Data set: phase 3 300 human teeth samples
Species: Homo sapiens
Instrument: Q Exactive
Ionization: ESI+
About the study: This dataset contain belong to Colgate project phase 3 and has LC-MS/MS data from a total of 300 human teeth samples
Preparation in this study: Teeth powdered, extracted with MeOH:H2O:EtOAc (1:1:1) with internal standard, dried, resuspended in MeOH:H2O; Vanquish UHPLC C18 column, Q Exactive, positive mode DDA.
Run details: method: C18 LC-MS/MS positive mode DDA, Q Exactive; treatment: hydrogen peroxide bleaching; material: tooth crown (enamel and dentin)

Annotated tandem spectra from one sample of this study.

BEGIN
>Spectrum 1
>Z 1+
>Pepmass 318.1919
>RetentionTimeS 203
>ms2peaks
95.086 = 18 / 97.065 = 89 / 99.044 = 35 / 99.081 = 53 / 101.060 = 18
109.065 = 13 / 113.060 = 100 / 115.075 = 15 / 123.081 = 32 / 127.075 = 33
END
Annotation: Ion C15H28NO6+, likely [M+NH4]+ of C15H24O6; structure open.
Fragment ions: m/z 95.086 C7H11+; m/z 97.065 C6H9O+; m/z 99.044 C5H7O2+; m/z 99.081 C6H11O+; m/z 101.060 C5H9O2+; m/z 109.065 C7H9O+; m/z 113.060 C6H9O2+; m/z 115.075 C6H11O2+; m/z 123.081 C8H11O+; m/z 127.075 C7H11O2+

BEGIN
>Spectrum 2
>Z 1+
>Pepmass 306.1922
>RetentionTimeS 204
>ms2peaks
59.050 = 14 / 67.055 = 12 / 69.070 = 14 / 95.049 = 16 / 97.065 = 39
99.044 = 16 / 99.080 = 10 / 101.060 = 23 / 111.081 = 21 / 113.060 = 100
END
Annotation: Ion C14H28NO6+, likely [M+NH4]+ of C14H24O6; structure open.
Fragment ions: m/z 59.050 C3H7O+; m/z 67.055 C5H7+; m/z 69.070 C5H9+; m/z 95.049 C6H7O+; m/z 97.065 C6H9O+; m/z 99.044 C5H7O2+; m/z 99.080 C6H11O+; m/z 101.060 C5H9O2+; m/z 111.081 C7H11O+; m/z 113.060 C6H9O2+

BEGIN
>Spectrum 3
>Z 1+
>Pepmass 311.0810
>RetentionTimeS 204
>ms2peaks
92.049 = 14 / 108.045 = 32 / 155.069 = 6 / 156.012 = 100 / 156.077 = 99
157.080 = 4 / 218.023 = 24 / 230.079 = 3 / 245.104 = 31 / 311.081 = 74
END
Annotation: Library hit: Sulfadimethoxine; C12H14N4O4S; [M+H]+; COc1cc(NS(=O)(=O)c2ccc(N)cc2)nc(OC)n1. Compound class: Benzenoids > Benzene and substituted derivatives.
Fragment ions: m/z 92.049 C6H6N+ (*c1ccc(N)cc1); m/z 108.045 C6H6NO+; m/z 156.012 C6H6NO2S+ (*S(=O)(=O)c1ccc(N)cc1); m/z 156.077 C6H10N3O2+ (*Nc1cc(OC)nc(OC)n1); m/z 218.023 C6H8N3O4S+ (*S(=O)(=O)Nc1cc(OC)nc(OC)n1); m/z 245.104 C12H13N4O2+ (H2O2S lost); m/z 311.081 C12H15N4O4S+ (precursor)

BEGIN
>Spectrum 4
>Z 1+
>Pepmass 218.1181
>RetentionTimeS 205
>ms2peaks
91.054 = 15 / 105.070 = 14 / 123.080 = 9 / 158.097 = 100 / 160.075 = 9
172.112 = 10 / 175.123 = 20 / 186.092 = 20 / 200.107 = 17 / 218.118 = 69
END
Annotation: Composition C13H16NO2+; not identified further.
Fragment ions: m/z 91.054 C7H7+; m/z 105.070 C8H9+; m/z 123.080 C8H11O+ (C5H5NO lost); m/z 158.097 C11H12N+ (C2H4O2 lost); m/z 160.075 C10H10NO+ (C3H6O lost); m/z 172.112 C12H14N+ (CH2O2 lost); m/z 186.092 C12H12NO+ (CH4O lost); m/z 200.107 C13H14NO+ (H2O lost); m/z 218.118 C13H16NO2+ (precursor)

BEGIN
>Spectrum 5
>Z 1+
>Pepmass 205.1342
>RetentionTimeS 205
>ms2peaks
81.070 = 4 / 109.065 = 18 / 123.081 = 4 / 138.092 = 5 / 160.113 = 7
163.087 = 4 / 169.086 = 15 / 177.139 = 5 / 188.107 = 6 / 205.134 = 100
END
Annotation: Composition C12H17N2O+; not identified further.
Fragment ions: m/z 81.070 C6H9+; m/z 109.065 C7H9O+ (C5H8N2 lost); m/z 123.081 C8H11O+ (C4H6N2 lost); m/z 138.092 C8H12NO+ (C4H5N lost); m/z 160.113 C11H14N+ (CH3NO lost); m/z 163.087 C9H11N2O+ (C3H6 lost); m/z 177.139 C11H17N2+ (CO lost); m/z 188.107 C12H14NO+ (NH3 lost); m/z 205.134 C12H17N2O+ (precursor)

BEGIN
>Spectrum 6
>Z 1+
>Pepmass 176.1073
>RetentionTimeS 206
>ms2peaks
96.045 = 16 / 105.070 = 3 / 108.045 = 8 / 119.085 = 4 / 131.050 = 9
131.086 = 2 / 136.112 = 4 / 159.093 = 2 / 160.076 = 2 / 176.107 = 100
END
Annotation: Composition C11H14NO+; not identified further.
Fragment ions: m/z 96.045 C5H6NO+ (C6H8 lost); m/z 105.070 C8H9+ (C3H5NO lost); m/z 108.045 C6H6NO+ (C5H8 lost); m/z 119.085 C9H11+ (C2H3NO lost); m/z 131.050 C9H7O+ (C2H7N lost); m/z 131.086 C10H11+ (CH3NO lost); m/z 160.076 C10H10NO+ (CH4 lost); m/z 176.107 C11H14NO+ (precursor)

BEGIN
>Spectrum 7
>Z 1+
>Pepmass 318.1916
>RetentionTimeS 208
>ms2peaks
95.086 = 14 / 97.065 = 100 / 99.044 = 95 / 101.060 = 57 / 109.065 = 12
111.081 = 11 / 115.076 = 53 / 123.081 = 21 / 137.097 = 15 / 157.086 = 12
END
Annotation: Ion C15H28NO6+, likely [M+NH4]+ of C15H24O6; structure open.
Fragment ions: m/z 95.086 C7H11+; m/z 97.065 C6H9O+; m/z 99.044 C5H7O2+; m/z 101.060 C5H9O2+; m/z 109.065 C7H9O+; m/z 111.081 C7H11O+; m/z 115.076 C6H11O2+; m/z 123.081 C8H11O+; m/z 137.097 C9H13O+; m/z 157.086 C8H13O3+
Structure candidates for C15H24O6 [M+NH4]+, most likely first: CC=COC1C(C2COC(C)(C)O2)OC2OC(C)(C)OC21 (0.12); not listed (0.88)

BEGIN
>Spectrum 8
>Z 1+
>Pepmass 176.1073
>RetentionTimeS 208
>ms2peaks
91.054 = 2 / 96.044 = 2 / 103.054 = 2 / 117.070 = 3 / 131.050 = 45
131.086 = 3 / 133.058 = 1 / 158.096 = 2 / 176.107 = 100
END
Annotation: Composition C11H14NO+; not identified further.
Fragment ions: m/z 103.054 C8H7+ (C3H7NO lost); m/z 117.070 C9H9+ (C2H5NO lost); m/z 131.050 C9H7O+ (C2H7N lost); m/z 131.086 C10H11+ (CH3NO lost); m/z 176.107 C11H14NO+ (precursor)

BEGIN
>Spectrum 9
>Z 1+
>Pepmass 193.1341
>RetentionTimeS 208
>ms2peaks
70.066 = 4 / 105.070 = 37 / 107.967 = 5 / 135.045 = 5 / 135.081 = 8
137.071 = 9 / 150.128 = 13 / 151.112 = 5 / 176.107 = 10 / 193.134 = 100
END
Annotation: Composition C11H17N2O+; not identified further.
Fragment ions: m/z 70.066 C4H8N+; m/z 105.070 C8H9+ (C3H8N2O lost); m/z 135.081 C9H11O+ (C2H6N2 lost); m/z 137.071 C7H9N2O+ (C4H8 lost); m/z 150.128 C10H16N+ (HNCO lost); m/z 151.112 C10H15O+ (CH2N2 lost); m/z 176.107 C11H14NO+ (NH3 lost); m/z 193.134 C11H17N2O+ (precursor)

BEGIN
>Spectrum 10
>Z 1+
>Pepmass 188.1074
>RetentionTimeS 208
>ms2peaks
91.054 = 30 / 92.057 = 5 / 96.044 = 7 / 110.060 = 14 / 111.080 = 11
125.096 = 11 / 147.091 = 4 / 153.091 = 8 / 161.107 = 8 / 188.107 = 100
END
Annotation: Composition C12H14NO+; not identified further.
Fragment ions: m/z 91.054 C7H7+ (C5H7NO lost); m/z 96.044 C5H6NO+ (C7H8 lost); m/z 110.060 C6H8NO+ (C6H6 lost); m/z 111.080 C7H11O+ (C5H3N lost); m/z 188.107 C12H14NO+ (precursor)

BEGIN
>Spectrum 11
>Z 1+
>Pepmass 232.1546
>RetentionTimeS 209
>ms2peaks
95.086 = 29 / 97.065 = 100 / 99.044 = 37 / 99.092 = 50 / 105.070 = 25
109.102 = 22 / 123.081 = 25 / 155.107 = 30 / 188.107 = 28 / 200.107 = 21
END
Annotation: Ion C11H22NO4+, likely [M+NH4]+ of C11H18O4; structure open.
Fragment ions: m/z 95.086 C7H11+; m/z 97.065 C6H9O+; m/z 99.044 C5H7O2+; m/z 105.070 C8H9+; m/z 109.102 C8H13+; m/z 123.081 C8H11O+; m/z 155.107 C9H15O2+ (C2H7NO2 lost)

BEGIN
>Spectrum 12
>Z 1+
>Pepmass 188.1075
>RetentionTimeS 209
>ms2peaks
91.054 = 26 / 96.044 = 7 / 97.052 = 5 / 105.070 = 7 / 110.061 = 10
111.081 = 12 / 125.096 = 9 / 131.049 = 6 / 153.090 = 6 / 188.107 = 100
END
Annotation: Composition C12H14NO+; not identified further.
Fragment ions: m/z 91.054 C7H7+ (C5H7NO lost); m/z 96.044 C5H6NO+ (C7H8 lost); m/z 105.070 C8H9+ (C4H5NO lost); m/z 110.061 C6H8NO+ (C6H6 lost); m/z 111.081 C7H11O+ (C5H3N lost); m/z 131.049 C9H7O+ (C3H7N lost); m/z 188.107 C12H14NO+ (precursor)

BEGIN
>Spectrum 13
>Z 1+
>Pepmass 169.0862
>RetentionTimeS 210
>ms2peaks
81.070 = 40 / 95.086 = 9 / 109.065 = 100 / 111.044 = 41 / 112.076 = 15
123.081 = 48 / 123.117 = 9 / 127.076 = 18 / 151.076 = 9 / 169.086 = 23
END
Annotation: Composition C9H13O3+; not identified further.
Fragment ions: m/z 81.070 C6H9+ (C3H4O3 lost); m/z 95.086 C7H11+ (C2H2O3 lost); m/z 109.065 C7H9O+ (C2H4O2 lost); m/z 111.044 C6H7O2+ (C3H6O lost); m/z 123.081 C8H11O+ (CH2O2 lost); m/z 127.076 C7H11O2+ (C2H2O lost); m/z 151.076 C9H11O2+ (H2O lost); m/z 169.086 C9H13O3+ (precursor)

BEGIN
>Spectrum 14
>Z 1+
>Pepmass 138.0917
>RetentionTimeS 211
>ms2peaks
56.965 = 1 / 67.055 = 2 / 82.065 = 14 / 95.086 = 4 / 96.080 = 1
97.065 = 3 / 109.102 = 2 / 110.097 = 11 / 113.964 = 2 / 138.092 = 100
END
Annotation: Composition C8H12NO+; not identified further.
Fragment ions: m/z 67.055 C5H7+ (C3H5NO lost); m/z 82.065 C5H8N+ (C3H4O lost); m/z 95.086 C7H11+ (HNCO lost); m/z 96.080 C6H10N+ (C2H2O lost); m/z 97.065 C6H9O+ (C2H3N lost); m/z 110.097 C7H12N+ (CO lost); m/z 138.092 C8H12NO+ (precursor)

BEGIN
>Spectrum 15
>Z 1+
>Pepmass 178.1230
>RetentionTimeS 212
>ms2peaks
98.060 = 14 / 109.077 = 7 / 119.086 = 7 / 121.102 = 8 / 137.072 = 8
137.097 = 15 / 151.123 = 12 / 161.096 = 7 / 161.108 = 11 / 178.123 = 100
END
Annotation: Composition C11H16NO+; not identified further.
Fragment ions: m/z 98.060 C5H8NO+ (C6H8 lost); m/z 119.086 C9H11+ (C2H5NO lost); m/z 121.102 C9H13+ (C2H3NO lost); m/z 137.097 C9H13O+ (C2H3N lost); m/z 161.096 C11H13O+ (NH3 lost); m/z 178.123 C11H16NO+ (precursor)

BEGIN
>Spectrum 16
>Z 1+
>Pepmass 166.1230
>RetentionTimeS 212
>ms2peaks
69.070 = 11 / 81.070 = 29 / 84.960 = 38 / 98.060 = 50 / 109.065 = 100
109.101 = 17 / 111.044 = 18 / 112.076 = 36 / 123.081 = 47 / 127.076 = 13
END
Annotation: Composition C10H16NO+; not identified further.
Fragment ions: m/z 69.070 C5H9+ (C5H7NO lost); m/z 81.070 C6H9+ (C4H7NO lost); m/z 98.060 C5H8NO+ (C5H8 lost); m/z 109.065 C7H9O+ (C3H7N lost); m/z 109.101 C8H13+ (C2H3NO lost); m/z 112.076 C6H10NO+ (C4H6 lost); m/z 123.081 C8H11O+ (C2H5N lost)

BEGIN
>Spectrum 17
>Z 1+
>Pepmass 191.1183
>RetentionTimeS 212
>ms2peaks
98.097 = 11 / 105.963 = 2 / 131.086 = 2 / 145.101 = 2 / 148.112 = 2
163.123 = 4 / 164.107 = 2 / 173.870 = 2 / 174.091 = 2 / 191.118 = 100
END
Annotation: Ion C11H15N2O+, likely [M+H]+ of C11H14N2O; structure open.
Fragment ions: m/z 98.097 C6H12N+ (C5H3NO lost); m/z 131.086 C10H11+ (CH4N2O lost); m/z 148.112 C10H14N+ (HNCO lost); m/z 163.123 C10H15N2+ (CO lost); m/z 164.107 C10H14NO+ (HCN lost); m/z 174.091 C11H12NO+ (NH3 lost); m/z 191.118 C11H15N2O+ (precursor)
Structure candidates for C11H14N2O [M+H]+, most likely first: 5-(3-piperidin-1-ylprop-1-ynyl)-1,3-oxazole, C(#Cc1cnco1)CN1CCCCC1 (0.08); 3-methyl-3,4-dihydro-1H-isoquinoline-2-carboxamide, CC1Cc2ccccc2CN1C(N)=O (0.05); 2,3,4,5,6,7,8,9-octahydropyrido[3,4-b]indol-1-one, O=C1NCCc2c1[nH]c1c2CCCC1 (0.03); not listed (0.84)

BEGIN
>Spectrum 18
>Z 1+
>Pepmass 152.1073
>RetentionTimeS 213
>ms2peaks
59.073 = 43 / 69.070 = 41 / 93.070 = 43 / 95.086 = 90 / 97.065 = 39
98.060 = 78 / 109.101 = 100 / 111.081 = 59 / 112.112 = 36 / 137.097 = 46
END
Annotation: Composition C9H14NO+; not identified further.
Fragment ions: m/z 69.070 C5H9+ (C4H5NO lost); m/z 93.070 C7H9+ (C2H5NO lost); m/z 95.086 C7H11+ (C2H3NO lost); m/z 97.065 C6H9O+ (C3H5N lost); m/z 98.060 C5H8NO+ (C4H6 lost); m/z 109.101 C8H13+ (HNCO lost); m/z 111.081 C7H11O+ (C2H3N lost)

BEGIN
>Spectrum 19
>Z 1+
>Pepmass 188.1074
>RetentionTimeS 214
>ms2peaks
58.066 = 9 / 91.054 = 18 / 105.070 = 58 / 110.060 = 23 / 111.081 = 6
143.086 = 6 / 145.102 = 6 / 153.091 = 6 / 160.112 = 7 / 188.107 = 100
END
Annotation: Composition C12H14NO+; not identified further.
Fragment ions: m/z 58.066 C3H8N+; m/z 91.054 C7H7+ (C5H7NO lost); m/z 105.070 C8H9+ (C4H5NO lost); m/z 110.060 C6H8NO+ (C6H6 lost); m/z 111.081 C7H11O+ (C5H3N lost); m/z 143.086 C11H11+ (CH3NO lost); m/z 145.102 C11H13+ (HNCO lost); m/z 160.112 C11H14N+ (CO lost); m/z 188.107 C12H14NO+ (precursor)

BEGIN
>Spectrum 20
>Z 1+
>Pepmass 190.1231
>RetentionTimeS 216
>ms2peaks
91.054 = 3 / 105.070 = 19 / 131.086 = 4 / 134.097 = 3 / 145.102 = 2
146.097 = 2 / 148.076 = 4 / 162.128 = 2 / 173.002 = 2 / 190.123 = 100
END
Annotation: Composition C12H16NO+; not identified further.
Fragment ions: m/z 91.054 C7H7+ (C5H9NO lost); m/z 105.070 C8H9+ (C4H7NO lost); m/z 131.086 C10H11+ (C2H5NO lost); m/z 134.097 C9H12N+ (C3H4O lost); m/z 145.102 C11H13+ (CH3NO lost); m/z 146.097 C10H12N+ (C2H4O lost); m/z 148.076 C9H10NO+ (C3H6 lost); m/z 162.128 C11H16N+ (CO lost); m/z 190.123 C12H16NO+ (precursor)

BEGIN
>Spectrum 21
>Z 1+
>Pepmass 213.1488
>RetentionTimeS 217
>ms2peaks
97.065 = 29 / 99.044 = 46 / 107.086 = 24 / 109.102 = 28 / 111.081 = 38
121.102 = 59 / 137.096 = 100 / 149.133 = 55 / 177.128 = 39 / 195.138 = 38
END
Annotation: Level 4: C12H21O3+.
Fragment ions: m/z 97.065 C6H9O+; m/z 99.044 C5H7O2+; m/z 107.086 C8H11+; m/z 109.102 C8H13+; m/z 111.081 C7H11O+; m/z 121.102 C9H13+ (C3H8O3 lost); m/z 137.096 C9H13O+ (C3H8O2 lost); m/z 149.133 C11H17+ (CH2O2 + H2O lost); m/z 177.128 C12H17O+ (2 H2O lost); m/z 195.138 C12H19O2+ (H2O lost)

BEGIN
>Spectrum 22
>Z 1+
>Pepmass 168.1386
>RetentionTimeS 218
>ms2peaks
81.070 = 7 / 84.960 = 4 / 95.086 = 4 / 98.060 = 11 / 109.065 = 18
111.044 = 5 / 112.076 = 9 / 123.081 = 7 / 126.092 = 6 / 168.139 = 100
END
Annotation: Composition C10H18NO+; not identified further.
Fragment ions: m/z 81.070 C6H9+ (C4H9NO lost); m/z 95.086 C7H11+ (C3H7NO lost); m/z 98.060 C5H8NO+ (C5H10 lost); m/z 109.065 C7H9O+ (C3H9N lost); m/z 112.076 C6H10NO+ (C4H8 lost); m/z 123.081 C8H11O+ (C2H7N lost); m/z 126.092 C7H12NO+ (C3H6 lost); m/z 168.139 C10H18NO+ (precursor)

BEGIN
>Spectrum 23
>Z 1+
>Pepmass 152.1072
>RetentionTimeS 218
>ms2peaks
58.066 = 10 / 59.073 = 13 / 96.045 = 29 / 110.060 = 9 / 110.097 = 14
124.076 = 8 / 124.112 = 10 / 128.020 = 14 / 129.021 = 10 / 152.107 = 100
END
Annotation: Composition C9H14NO+; not identified further.
Fragment ions: m/z 58.066 C3H8N+ (C6H6O lost); m/z 96.045 C5H6NO+ (C4H8 lost); m/z 110.060 C6H8NO+ (C3H6 lost); m/z 110.097 C7H12N+ (C2H2O lost); m/z 124.076 C7H10NO+ (C2H4 lost); m/z 124.112 C8H14N+ (CO lost); m/z 152.107 C9H14NO+ (precursor)

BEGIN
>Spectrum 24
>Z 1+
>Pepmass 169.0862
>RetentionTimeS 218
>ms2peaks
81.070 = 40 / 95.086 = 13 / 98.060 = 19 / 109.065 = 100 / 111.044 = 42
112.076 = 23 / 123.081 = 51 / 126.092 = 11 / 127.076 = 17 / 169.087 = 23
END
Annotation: Composition C9H13O3+; not identified further.
Fragment ions: m/z 81.070 C6H9+ (C3H4O3 lost); m/z 95.086 C7H11+ (C2H2O3 lost); m/z 109.065 C7H9O+ (C2H4O2 lost); m/z 111.044 C6H7O2+ (C3H6O lost); m/z 123.081 C8H11O+ (CH2O2 lost); m/z 127.076 C7H11O2+ (C2H2O lost); m/z 169.087 C9H13O3+ (precursor)

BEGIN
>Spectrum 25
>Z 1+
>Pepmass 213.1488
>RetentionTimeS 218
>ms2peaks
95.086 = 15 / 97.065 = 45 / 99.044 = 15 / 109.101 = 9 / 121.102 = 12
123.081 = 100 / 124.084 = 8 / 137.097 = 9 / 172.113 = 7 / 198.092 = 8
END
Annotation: Composition C12H21O3+; not identified further.
Fragment ions: m/z 95.086 C7H11+; m/z 97.065 C6H9O+; m/z 99.044 C5H7O2+; m/z 109.101 C8H13+; m/z 121.102 C9H13+ (C3H8O3 lost); m/z 123.081 C8H11O+ (C4H10O2 lost); m/z 137.097 C9H13O+ (C3H8O2 lost)

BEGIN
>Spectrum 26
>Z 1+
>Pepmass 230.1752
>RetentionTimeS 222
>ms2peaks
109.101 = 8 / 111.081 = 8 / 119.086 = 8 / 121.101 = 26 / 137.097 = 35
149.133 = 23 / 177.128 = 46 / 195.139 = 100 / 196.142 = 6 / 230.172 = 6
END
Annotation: Ion C12H24NO3+, likely [M+NH4]+ of C12H20O3; structure open. Class: Lactones.
Fragment ions: m/z 109.101 C8H13+; m/z 111.081 C7H11O+; m/z 119.086 C9H11+; m/z 121.101 C9H13+; m/z 137.097 C9H13O+ (C3H11NO2 lost); m/z 149.133 C11H17+ (CH7NO3 lost); m/z 177.128 C12H17O+ (2 H2O + NH3 lost); m/z 195.139 C12H19O2+ (H2O + NH3 lost)

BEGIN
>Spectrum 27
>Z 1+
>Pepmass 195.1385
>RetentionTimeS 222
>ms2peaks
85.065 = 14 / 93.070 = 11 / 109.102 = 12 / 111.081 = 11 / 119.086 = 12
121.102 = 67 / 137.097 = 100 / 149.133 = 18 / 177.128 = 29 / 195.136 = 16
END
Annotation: Composition C12H19O2+; not identified further.
Fragment ions: m/z 85.065 C5H9O+; m/z 93.070 C7H9+; m/z 109.102 C8H13+ (C4H6O2 lost); m/z 111.081 C7H11O+ (C5H8O lost); m/z 119.086 C9H11+ (C3H8O2 lost); m/z 121.102 C9H13+ (C3H6O2 lost); m/z 137.097 C9H13O+ (C3H6O lost); m/z 149.133 C11H17+ (CH2O2 lost); m/z 177.128 C12H17O+ (H2O lost)

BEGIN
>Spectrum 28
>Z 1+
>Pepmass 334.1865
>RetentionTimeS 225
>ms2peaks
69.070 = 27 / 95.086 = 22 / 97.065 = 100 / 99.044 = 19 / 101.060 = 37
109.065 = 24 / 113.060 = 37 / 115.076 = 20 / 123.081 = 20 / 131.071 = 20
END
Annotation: Ion C15H28NO7+, likely [M+NH4]+ of C15H24O7; structure open.
Fragment ions: m/z 69.070 C5H9+; m/z 95.086 C7H11+; m/z 97.065 C6H9O+; m/z 99.044 C5H7O2+; m/z 101.060 C5H9O2+; m/z 109.065 C7H9O+; m/z 113.060 C6H9O2+; m/z 115.076 C6H11O2+; m/z 123.081 C8H11O+; m/z 131.071 C6H11O3+
Structure candidates for C15H24O7 [M+NH4]+, most likely first: CC1(C)OCC(C2OC(C)(C)OC2C2OC(C)(C)OC2=O)O1 (0.11); not listed (0.89)

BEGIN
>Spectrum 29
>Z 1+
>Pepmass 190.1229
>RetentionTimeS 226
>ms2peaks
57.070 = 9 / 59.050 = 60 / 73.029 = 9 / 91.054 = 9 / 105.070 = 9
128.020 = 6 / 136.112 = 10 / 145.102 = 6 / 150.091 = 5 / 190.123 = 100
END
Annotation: Composition C12H16NO+; not identified further.
Fragment ions: m/z 57.070 C4H9+; m/z 59.050 C3H7O+; m/z 91.054 C7H7+ (C5H9NO lost); m/z 105.070 C8H9+ (C4H7NO lost); m/z 136.112 C9H14N+ (C3H2O lost); m/z 145.102 C11H13+ (CH3NO lost); m/z 150.091 C9H12NO+ (C3H4 lost); m/z 190.123 C12H16NO+ (precursor)

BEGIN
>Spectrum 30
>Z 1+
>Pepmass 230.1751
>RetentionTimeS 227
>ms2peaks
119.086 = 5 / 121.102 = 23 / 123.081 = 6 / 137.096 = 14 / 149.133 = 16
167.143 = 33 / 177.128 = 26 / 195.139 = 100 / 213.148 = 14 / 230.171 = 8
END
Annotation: Ion C12H24NO3+, likely [M+NH4]+ of C12H20O3; structure open. Class: Lactones.
Fragment ions: m/z 119.086 C9H11+; m/z 121.102 C9H13+; m/z 123.081 C8H11O+; m/z 137.096 C9H13O+ (C3H11NO2 lost); m/z 149.133 C11H17+ (CH7NO3 lost); m/z 167.143 C11H19O+ (CH5NO2 lost); m/z 177.128 C12H17O+ (2 H2O + NH3 lost); m/z 195.139 C12H19O2+ (H2O + NH3 lost); m/z 213.148 C12H21O3+ (NH3 lost)

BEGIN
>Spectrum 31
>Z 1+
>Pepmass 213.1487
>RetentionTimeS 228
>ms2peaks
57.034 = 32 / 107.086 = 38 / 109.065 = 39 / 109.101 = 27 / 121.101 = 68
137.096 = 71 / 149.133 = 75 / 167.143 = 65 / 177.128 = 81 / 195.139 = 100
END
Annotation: Precursor ion composition C12H21O3+; no structure assigned.
Fragment ions: m/z 57.034 C3H5O+; m/z 107.086 C8H11+; m/z 109.065 C7H9O+; m/z 109.101 C8H13+; m/z 121.101 C9H13+ (C3H8O3 lost); m/z 137.096 C9H13O+ (C3H8O2 lost); m/z 149.133 C11H17+ (CH2O2 + H2O lost); m/z 167.143 C11H19O+ (CH2O2 lost); m/z 177.128 C12H17O+ (2 H2O lost); m/z 195.139 C12H19O2+ (H2O lost)

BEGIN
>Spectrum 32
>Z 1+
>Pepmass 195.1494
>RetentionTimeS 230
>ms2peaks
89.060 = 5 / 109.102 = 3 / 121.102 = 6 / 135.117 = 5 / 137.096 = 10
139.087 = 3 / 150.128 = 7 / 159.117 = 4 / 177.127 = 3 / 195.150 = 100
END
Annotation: Composition C11H19N2O+; not identified further.
Fragment ions: m/z 109.102 C8H13+ (C3H6N2O lost); m/z 121.102 C9H13+ (C2H6N2O lost); m/z 135.117 C10H15+ (CH4N2O lost); m/z 137.096 C9H13O+ (C2H6N2 lost); m/z 139.087 C7H11N2O+ (C4H8 lost); m/z 150.128 C10H16N+ (CH3NO lost); m/z 195.150 C11H19N2O+ (precursor)

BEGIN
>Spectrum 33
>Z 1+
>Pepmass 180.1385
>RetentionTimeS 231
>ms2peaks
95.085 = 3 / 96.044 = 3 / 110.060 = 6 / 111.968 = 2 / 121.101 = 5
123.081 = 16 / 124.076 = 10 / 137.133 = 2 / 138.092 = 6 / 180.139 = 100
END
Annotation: Composition C11H18NO+; not identified further.
Fragment ions: m/z 95.085 C7H11+ (C4H7NO lost); m/z 96.044 C5H6NO+ (C6H12 lost); m/z 110.060 C6H8NO+ (C5H10 lost); m/z 121.101 C9H13+ (C2H5NO lost); m/z 123.081 C8H11O+ (C3H7N lost); m/z 124.076 C7H10NO+ (C4H8 lost); m/z 137.133 C10H17+ (HNCO lost); m/z 138.092 C8H12NO+ (C3H6 lost); m/z 180.139 C11H18NO+ (precursor)

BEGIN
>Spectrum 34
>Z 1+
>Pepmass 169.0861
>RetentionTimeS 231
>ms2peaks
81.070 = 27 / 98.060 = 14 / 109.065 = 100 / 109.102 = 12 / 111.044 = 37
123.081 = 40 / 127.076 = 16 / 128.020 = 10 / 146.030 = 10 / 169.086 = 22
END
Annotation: Composition C9H13O3+; not identified further.
Fragment ions: m/z 81.070 C6H9+ (C3H4O3 lost); m/z 109.065 C7H9O+ (C2H4O2 lost); m/z 111.044 C6H7O2+ (C3H6O lost); m/z 123.081 C8H11O+ (CH2O2 lost); m/z 127.076 C7H11O2+ (C2H2O lost); m/z 169.086 C9H13O3+ (precursor)

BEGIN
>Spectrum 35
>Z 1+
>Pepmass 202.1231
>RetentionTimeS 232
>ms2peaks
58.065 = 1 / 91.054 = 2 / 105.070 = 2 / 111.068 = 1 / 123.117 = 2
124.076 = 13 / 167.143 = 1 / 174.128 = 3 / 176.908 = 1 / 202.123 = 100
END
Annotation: Composition C13H16NO+; not identified further.
Fragment ions: m/z 58.065 C3H8N+; m/z 91.054 C7H7+; m/z 105.070 C8H9+ (C5H7NO lost); m/z 124.076 C7H10NO+ (C6H6 lost); m/z 174.128 C12H16N+ (CO lost); m/z 202.123 C13H16NO+ (precursor)

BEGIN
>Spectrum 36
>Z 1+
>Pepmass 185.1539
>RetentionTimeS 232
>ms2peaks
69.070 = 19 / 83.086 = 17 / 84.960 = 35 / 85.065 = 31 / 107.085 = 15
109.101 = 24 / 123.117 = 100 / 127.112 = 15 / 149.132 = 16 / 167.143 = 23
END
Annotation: Ion C11H21O2+, likely [M+H]+ of C11H20O2; structure open.
Fragment ions: m/z 69.070 C5H9+; m/z 83.086 C6H11+; m/z 85.065 C5H9O+; m/z 107.085 C8H11+ (C3H10O2 lost); m/z 109.101 C8H13+ (C3H8O2 lost); m/z 123.117 C9H15+ (C2H6O2 lost); m/z 127.112 C8H15O+ (C3H6O lost); m/z 149.132 C11H17+ (2 H2O lost); m/z 167.143 C11H19O+ (H2O lost)
Structure candidates for C11H20O2 [M+H]+, most likely first: undecane-2,9-dione, CCC(=O)CCCCCCC(C)=O (0.10); CCC(=O)C1(C)CC(O)CC1(C)C (0.04); not listed (0.86)

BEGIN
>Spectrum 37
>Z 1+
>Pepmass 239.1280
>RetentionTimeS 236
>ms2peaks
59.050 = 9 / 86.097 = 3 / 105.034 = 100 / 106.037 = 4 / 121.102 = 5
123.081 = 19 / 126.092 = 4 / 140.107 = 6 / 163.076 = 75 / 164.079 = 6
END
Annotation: Ion C13H19O4+, likely [M+H]+ of C13H18O4; structure open.
Fragment ions: m/z 59.050 C3H7O+; m/z 105.034 C7H5O+; m/z 121.102 C9H13+; m/z 123.081 C8H11O+; m/z 163.076 C10H11O2+ (C3H8O2 lost)
Structure candidates for C13H18O4 [M+H]+, most likely first: 2-[2-(2-methoxyethoxy)ethoxy]-1-phenylethanone, COCCOCCOCC(=O)c1ccccc1 (0.14); 1-(2-hydroxypropoxy)propan-2-yl benzoate, CC(O)COCC(C)OC(=O)c1ccccc1 (0.09); not listed (0.77)

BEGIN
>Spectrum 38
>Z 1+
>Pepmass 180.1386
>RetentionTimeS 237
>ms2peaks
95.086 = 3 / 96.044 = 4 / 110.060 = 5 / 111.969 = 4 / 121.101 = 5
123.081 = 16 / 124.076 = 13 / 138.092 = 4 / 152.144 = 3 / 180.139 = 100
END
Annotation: Composition C11H18NO+; not identified further.
Fragment ions: m/z 95.086 C7H11+ (C4H7NO lost); m/z 96.044 C5H6NO+ (C6H12 lost); m/z 110.060 C6H8NO+ (C5H10 lost); m/z 121.101 C9H13+ (C2H5NO lost); m/z 123.081 C8H11O+ (C3H7N lost); m/z 124.076 C7H10NO+ (C4H8 lost); m/z 138.092 C8H12NO+ (C3H6 lost); m/z 152.144 C10H18N+ (CO lost); m/z 180.139 C11H18NO+ (precursor)
